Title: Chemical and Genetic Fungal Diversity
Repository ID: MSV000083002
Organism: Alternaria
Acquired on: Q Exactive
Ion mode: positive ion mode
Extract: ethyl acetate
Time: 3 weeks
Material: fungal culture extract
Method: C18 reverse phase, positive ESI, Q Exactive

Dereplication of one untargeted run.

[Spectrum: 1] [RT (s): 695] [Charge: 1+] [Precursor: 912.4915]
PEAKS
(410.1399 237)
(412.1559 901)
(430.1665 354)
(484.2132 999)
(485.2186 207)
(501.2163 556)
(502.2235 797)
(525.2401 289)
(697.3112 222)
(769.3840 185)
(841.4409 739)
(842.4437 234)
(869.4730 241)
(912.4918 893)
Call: Not annotated.

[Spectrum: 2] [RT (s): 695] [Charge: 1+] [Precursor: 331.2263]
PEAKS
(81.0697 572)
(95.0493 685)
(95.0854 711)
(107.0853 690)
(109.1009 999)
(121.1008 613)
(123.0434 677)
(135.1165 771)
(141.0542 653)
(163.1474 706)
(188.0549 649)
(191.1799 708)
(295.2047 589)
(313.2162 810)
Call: Ion formula C21H31O3+; adduct and structure open. Confidence 1.00.
Annotated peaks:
81.0697: C6H9+
95.0493: C6H7O+
95.0854: C7H11+
107.0853: C8H11+
109.1009: C8H13+
123.0434: C7H7O2+
135.1165: C10H15+ (C11H16O3 lost)
141.0542: C7H9O3+ (C14H22 lost)
163.1474: C12H19+ (C9H12O3 lost)
191.1799: C14H23+ (C7H8O3 lost)
295.2047: C21H27O+ (2 H2O lost)
313.2162: C21H29O2+ (H2O lost)

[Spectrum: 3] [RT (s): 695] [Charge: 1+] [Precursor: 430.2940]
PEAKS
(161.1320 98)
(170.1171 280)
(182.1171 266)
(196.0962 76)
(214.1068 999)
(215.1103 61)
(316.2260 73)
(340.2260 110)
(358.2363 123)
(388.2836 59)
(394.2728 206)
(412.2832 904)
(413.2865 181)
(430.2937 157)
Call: [M+H]+ of C26H39NO4; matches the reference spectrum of CCC(C)c1c(O)c(C(=O)C2C3C(C)CC(C)CC3C=CC2C2(C)OC2C)c(O)n1C.
Annotated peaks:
161.1320: C12H17+
170.1171: C9H16NO2+
182.1171: C10H16NO2+
196.0962: C10H14NO3+
214.1068: C10H16NO4+
316.2260: C20H30NO2+ (C6H10O2 lost)
340.2260: C22H30NO2+ (C4H10O2 lost)
358.2363: C22H32NO3+ (C4H8O lost)
388.2836: C24H38NO3+ (C2H2O lost)
394.2728: C26H36NO2+ (2 H2O lost)
412.2832: C26H38NO3+ (H2O lost)
430.2937: C26H40NO4+ (precursor)

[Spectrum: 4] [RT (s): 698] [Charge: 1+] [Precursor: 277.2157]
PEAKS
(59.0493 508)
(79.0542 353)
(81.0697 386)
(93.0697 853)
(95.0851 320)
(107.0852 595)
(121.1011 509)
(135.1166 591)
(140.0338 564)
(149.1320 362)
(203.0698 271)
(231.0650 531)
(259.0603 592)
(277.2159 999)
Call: Ion formula C18H29O2+; adduct and structure open. Confidence 1.00.
Annotated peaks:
59.0493: C3H7O+
79.0542: C6H7+ (C12H22O2 lost)
81.0697: C6H9+ (C12H20O2 lost)
93.0697: C7H9+ (C11H20O2 lost)
95.0851: C7H11+ (C11H18O2 lost)
107.0852: C8H11+ (C10H18O2 lost)
135.1166: C10H15+ (C8H14O2 lost)
149.1320: C11H17+ (C7H12O2 lost)
277.2159: C18H29O2+ (precursor)

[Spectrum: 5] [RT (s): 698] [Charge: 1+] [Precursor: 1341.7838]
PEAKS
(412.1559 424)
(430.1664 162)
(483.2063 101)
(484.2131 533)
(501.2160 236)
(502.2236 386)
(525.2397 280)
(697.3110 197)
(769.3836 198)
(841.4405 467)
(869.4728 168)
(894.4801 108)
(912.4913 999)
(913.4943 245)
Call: Not annotated.

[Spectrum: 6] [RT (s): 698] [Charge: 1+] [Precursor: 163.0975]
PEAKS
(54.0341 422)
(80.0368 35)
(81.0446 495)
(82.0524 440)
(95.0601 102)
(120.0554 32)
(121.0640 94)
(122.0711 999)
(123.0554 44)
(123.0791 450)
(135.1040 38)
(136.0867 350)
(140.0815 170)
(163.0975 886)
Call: Ion formula C8H11N4+; adduct and structure open. Confidence 1.00.
Annotated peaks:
54.0341: C3H4N+ (C5H7N3 lost)
81.0446: C4H5N2+ (C4H6N2 lost)
95.0601: C5H7N2+ (C3H4N2 lost)
122.0711: C6H8N3+ (C2H3N lost)
123.0791: C6H9N3+•
136.0867: C7H10N3+ (HCN lost)
163.0975: C8H11N4+ (precursor)

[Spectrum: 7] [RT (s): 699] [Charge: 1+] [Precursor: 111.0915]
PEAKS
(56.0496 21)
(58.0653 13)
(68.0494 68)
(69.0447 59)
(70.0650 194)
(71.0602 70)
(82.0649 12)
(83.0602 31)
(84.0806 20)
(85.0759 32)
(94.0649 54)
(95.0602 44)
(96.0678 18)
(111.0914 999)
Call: Ion formula C6H11N2+; adduct and structure open. Confidence 1.00.
Annotated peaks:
56.0496: C3H6N+ (C3H5N lost)
58.0653: C3H8N+ (C3H3N lost)
68.0494: C4H6N+ (C2H5N lost)
69.0447: C3H5N2+ (C3H6 lost)
70.0650: C4H8N+ (C2H3N lost)
71.0602: C3H7N2+ (C3H4 lost)
82.0649: C5H8N+ (CH3N lost)
83.0602: C4H7N2+ (C2H4 lost)
84.0806: C5H10N+ (HCN lost)
85.0759: C4H9N2+ (C2H2 lost)
94.0649: C6H8N+ (NH3 lost)
95.0602: C5H7N2+ (CH4 lost)
111.0914: C6H11N2+ (precursor)

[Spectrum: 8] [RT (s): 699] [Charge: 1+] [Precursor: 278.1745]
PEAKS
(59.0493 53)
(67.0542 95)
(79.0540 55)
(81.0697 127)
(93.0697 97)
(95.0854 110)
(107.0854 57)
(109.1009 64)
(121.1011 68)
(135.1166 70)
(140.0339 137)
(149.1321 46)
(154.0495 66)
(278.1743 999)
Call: Ion C16H24NO3+, likely [M+H]+ of C16H23NO3; structure open. Confidence 0.98.
Annotated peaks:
59.0493: C3H7O+
67.0542: C5H7+
79.0540: C6H7+ (C10H17NO3 lost)
81.0697: C6H9+ (C10H15NO3 lost)
93.0697: C7H9+ (C9H15NO3 lost)
95.0854: C7H11+ (C9H13NO3 lost)
107.0854: C8H11+ (C8H13NO3 lost)
109.1009: C8H13+ (C8H11NO3 lost)
135.1166: C10H15+ (C6H9NO3 lost)
140.0339: C6H6NO3+ (C10H18 lost)
149.1321: C11H17+ (C5H7NO3 lost)
154.0495: C7H8NO3+ (C9H16 lost)
278.1743: C16H24NO3+ (precursor)
Ranked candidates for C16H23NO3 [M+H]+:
Cordypyridone B, C=CC1(C)CC(C)CC(C)C1c1c(O)ccn(O)c1=O 18%
CC1CC(C)C2c3c(ccn(O)c3=O)OC(C)C2(C)C1 8%
Asperpyridone A, COn1ccc2c(c1=O)C1C(C)CC(C)CC1C(C)O2 4%
Hypocrellutin A, CC1CC(C)C2c3c(ccn(O)c3=O)OC(C)(C1)C2C 4%
Methyl pyridoxatin, C=CC1CC(C)CC(C)C1c1c(O)ccn(OC)c1=O 3%
other 63%

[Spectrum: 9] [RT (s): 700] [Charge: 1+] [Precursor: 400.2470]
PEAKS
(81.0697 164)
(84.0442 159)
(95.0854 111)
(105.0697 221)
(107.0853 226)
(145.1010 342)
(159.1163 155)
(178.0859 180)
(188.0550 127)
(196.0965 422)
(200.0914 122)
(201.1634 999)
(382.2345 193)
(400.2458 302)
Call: C24H33NO4, [M+H]+: Altersetin or an isomer (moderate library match). CC=CC=CC1C=CC2CC(C)CCC2C1(C)C(O)=C1C(=O)C(C(C)O)N=C1O Ambiguous: CC=CC=CC1C=CC2CC(C)CCC2C1(C)C(=O)c1c(O)[nH]c(C(C)O)c1O fits too.
Annotated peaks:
81.0697: C6H9+
84.0442: C4H6NO+
95.0854: C7H11+
105.0697: C8H9+
107.0853: C8H11+
145.1010: C11H13+
159.1163: C12H15+
178.0859: C10H12NO2+
196.0965: C10H14NO3+
201.1634: C15H21+ (C9H13NO4 lost)
400.2458: C24H34NO4+ (precursor)

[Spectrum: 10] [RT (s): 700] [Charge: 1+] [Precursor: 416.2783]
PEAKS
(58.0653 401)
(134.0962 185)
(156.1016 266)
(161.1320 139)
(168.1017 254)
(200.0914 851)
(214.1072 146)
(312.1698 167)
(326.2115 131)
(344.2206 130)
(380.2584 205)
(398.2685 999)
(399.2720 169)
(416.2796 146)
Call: Ion C25H38NO4+, likely [M+H]+ of C25H37NO4; structure open. Confidence 0.96.
Annotated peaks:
58.0653: C3H8N+
134.0962: C9H12N+
156.1016: C8H14NO2+
161.1320: C12H17+
168.1017: C9H14NO2+
200.0914: C9H14NO4+
214.1072: C10H16NO4+
326.2115: C21H28NO2+ (C4H10O2 lost)
344.2206: C21H30NO3+ (C4H8O lost)
380.2584: C25H34NO2+ (2 H2O lost)
398.2685: C25H36NO3+ (H2O lost)
416.2796: C25H38NO4+ (precursor)
Ranked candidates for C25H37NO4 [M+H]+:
CC1CC(C)C2C(C=CC(C3(C)OC3C)C2C(=O)C2=C(O)C(C(C)C)N(C)C2=O)C1 30%
other 70%

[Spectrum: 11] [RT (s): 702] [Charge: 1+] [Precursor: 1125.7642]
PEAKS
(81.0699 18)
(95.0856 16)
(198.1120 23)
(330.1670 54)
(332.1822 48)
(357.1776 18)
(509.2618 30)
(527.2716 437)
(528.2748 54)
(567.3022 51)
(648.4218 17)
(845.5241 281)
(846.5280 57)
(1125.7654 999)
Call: Unassigned.

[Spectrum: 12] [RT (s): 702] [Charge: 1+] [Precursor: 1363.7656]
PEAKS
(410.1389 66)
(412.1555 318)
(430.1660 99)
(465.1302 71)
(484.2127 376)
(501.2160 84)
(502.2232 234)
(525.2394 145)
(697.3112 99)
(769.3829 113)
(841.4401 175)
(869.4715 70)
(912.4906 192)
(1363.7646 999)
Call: Not annotated.

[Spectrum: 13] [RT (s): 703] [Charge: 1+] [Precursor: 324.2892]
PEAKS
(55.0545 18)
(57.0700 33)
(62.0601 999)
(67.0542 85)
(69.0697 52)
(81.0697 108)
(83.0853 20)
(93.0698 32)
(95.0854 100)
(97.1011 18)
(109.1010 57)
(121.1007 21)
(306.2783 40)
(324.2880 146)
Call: [M+H]+ of NAE 18:2, C20H37NO2. Confidence 0.98.
Annotated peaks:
62.0601: C2H8NO+
67.0542: C5H7+
69.0697: C5H9+
81.0697: C6H9+
95.0854: C7H11+
109.1010: C8H13+
324.2880: C20H38NO2+ (precursor)

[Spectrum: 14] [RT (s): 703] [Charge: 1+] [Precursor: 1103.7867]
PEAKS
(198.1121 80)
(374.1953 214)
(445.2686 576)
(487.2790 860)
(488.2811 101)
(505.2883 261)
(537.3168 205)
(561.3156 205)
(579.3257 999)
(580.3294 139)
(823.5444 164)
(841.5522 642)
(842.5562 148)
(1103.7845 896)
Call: Not annotated.

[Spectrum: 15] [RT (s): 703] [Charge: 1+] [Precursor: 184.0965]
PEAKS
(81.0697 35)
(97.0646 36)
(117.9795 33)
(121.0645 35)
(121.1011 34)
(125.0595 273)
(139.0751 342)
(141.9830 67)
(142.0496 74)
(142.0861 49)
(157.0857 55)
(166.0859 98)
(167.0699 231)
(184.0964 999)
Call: Ion formula C9H14NO3+; adduct and structure open. Confidence 0.99.
Annotated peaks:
81.0697: C6H9+ (C3H5NO3 lost)
97.0646: C6H9O+ (C3H5NO2 lost)
121.0645: C8H9O+ (CH5NO2 lost)
125.0595: C7H9O2+ (C2H5NO lost)
139.0751: C8H11O2+ (CH3NO lost)
142.0496: C6H8NO3+ (C3H6 lost)
142.0861: C7H12NO2+ (C2H2O lost)
157.0857: C8H13O3+ (HCN lost)
166.0859: C9H12NO2+ (H2O lost)
167.0699: C9H11O3+ (NH3 lost)
184.0964: C9H14NO3+ (precursor)
Ranked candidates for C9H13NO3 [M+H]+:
3-Aipta, CC(=O)C1=C(O)C(C(C)C)NC1=O 10%
other 90%

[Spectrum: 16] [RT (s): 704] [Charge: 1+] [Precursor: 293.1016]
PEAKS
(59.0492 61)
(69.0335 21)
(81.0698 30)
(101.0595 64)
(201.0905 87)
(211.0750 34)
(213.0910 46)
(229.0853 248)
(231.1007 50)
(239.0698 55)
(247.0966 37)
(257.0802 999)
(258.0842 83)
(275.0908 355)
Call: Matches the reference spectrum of Altenuene. Formula C15H16O6, ion [M+H]+, structure COc1cc(O)c2c(c1)C1=CC(O)C(O)CC1(C)OC2=O.
Annotated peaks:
69.0335: C4H5O+
201.0905: C13H13O2+ (C2H4O4 lost)
211.0750: C14H11O2+ (CH6O4 lost)
213.0910: C14H13O2+ (CH4O4 lost)
229.0853: C14H13O3+ (CH2O2 + H2O lost)
231.1007: C14H15O3+ (CH2O3 lost)
239.0698: C15H11O3+ (3 H2O lost)
257.0802: C15H13O4+ (2 H2O lost)
275.0908: C15H15O5+ (H2O lost)

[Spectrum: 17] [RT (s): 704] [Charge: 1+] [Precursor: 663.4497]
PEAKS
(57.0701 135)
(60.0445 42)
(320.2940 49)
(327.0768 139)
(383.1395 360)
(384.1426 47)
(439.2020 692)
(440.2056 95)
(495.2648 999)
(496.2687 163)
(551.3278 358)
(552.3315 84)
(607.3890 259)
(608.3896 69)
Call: [M+H]+, C42H63O4P, CC(C)(C)c1ccc(OP(=O)(Oc2ccc(C(C)(C)C)cc2C(C)(C)C)Oc2ccc(C(C)(C)C)cc2C(C)(C)C)c(C(C)(C)C)c1, Tris(2,4-di-tert-butylphenyl)phosphate [level 2].
Annotated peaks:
327.0768: C18H16O4P+
383.1395: C22H24O4P+
439.2020: C26H32O4P+
495.2648: C30H40O4P+ (C12H24 lost)
551.3278: C34H48O4P+ (C8H16 lost)
607.3890: C38H56O4P+ (C4H8 lost)

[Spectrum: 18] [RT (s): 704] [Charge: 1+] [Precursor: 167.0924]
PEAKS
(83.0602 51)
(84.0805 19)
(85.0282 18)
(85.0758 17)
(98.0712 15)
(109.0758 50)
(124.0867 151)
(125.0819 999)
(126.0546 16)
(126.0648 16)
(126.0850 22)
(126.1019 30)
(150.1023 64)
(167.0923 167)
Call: Ion C7H11N4O+, likely [M+H]+ of C7H10N4O; structure open. Confidence 0.95.
Annotated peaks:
83.0602: C4H7N2+ (C3H4N2O lost)
109.0758: C6H9N2+ (CH2N2O lost)
124.0867: C6H10N3+ (HNCO lost)
125.0819: C5H9N4+ (C2H2O lost)
167.0923: C7H11N4O+ (precursor)
Ranked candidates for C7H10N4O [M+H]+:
CC(=O)Nc1nc(C)nc(C)n1 (in silico) 6%
CC(=O)Nc1nnc(C)c(C)n1 (in silico) 5%
N-[6-(methylamino)pyrimidin-4-yl]acetamide, CNc1cc(NC(C)=O)ncn1 4%
other 85%

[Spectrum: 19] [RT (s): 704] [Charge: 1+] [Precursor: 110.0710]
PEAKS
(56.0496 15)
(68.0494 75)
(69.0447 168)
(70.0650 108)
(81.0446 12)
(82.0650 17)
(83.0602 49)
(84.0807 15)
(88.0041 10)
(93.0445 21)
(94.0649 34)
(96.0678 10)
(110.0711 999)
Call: Ion formula C5H8N3+; adduct and structure open. Confidence 1.00.
Annotated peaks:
56.0496: C3H6N+ (C2H2N2 lost)
68.0494: C4H6N+ (CH2N2 lost)
69.0447: C3H5N2+ (C2H3N lost)
70.0650: C4H8N+ (CN2 lost)
81.0446: C4H5N2+ (CH3N lost)
83.0602: C4H7N2+ (HCN lost)
93.0445: C5H5N2+ (NH3 lost)
110.0711: C5H8N3+ (precursor)

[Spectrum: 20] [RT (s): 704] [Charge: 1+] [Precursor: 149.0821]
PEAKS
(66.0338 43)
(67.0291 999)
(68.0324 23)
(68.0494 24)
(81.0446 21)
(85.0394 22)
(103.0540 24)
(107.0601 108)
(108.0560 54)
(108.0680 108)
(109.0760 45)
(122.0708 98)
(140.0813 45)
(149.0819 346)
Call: Ion formula C7H9N4+; adduct and structure open. Confidence 1.00.
Annotated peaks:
66.0338: C4H4N+ (C3H5N3 lost)
67.0291: C3H3N2+ (C4H6N2 lost)
107.0601: C6H7N2+ (CH2N2 lost)
108.0560: C5H6N3+ (C2H3N lost)
108.0680: C6H8N2+•
109.0760: C6H9N2+ (CN2 lost)
122.0708: C6H8N3+ (HCN lost)
149.0819: C7H9N4+ (precursor)
